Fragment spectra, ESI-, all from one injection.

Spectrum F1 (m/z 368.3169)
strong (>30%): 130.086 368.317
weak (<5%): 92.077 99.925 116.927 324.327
No annotation. It comes off at 225 s. CE 25.

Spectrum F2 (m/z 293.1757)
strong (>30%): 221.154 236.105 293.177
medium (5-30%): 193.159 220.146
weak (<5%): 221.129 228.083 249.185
Composition C17H25O4-; not identified further. Confidence 1.00. It comes off at 226 s. CE 25.
Assigned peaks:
193.159 C13H21O- (loss of C4H4O3)
220.146 C14H20O2-•
221.154 C14H21O2- (loss of C3H4O2)
236.105 C13H16O4-•
293.177 C17H25O4- precursor

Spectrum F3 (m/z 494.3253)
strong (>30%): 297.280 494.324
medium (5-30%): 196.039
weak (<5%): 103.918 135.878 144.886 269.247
Fragments are those of a lysophosphatidylethanolamine. Mass fits LPE 19:0, C24H50NO7P, as [M-H]-. It comes off at 226 s. CE 25.
Assigned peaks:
196.039 C5H11NO5P-
297.280 C19H37O2- (loss of C5H12NO5P)
494.324 C24H49NO7P- precursor

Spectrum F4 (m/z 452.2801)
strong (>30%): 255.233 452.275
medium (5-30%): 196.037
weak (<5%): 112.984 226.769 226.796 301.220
Level 3: LPE 16:0 | C21H44NO7P | [M-H]-. It comes off at 227 s. CE 25.
Assigned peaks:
196.037 C5H11NO5P-
255.233 C16H31O2- (loss of C5H12NO5P)
452.275 C21H43NO7P- precursor

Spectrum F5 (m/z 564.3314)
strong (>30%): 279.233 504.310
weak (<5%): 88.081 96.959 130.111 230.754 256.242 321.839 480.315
[M+HCOO]- of LPC 18:2, C26H50NO7P (rule-based lipid annotation). It comes off at 227 s. CE 25.
Assigned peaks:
279.233 C18H31O2-
504.310 C25H47NO7P- (loss of C2H4O2)

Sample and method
Mass spectrometer: Thermo Q Exactive Plus Orbitrap
Preparation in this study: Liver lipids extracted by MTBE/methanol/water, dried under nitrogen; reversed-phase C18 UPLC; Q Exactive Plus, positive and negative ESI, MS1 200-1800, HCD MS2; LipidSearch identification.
This injection: run type: pooled QC; method: negative mode, reversed phase C18; chromatography: Reversed phase; ACQUITY UPLC CSH C18 (100 x 2.1mm,1.7um); material: Liver
Title: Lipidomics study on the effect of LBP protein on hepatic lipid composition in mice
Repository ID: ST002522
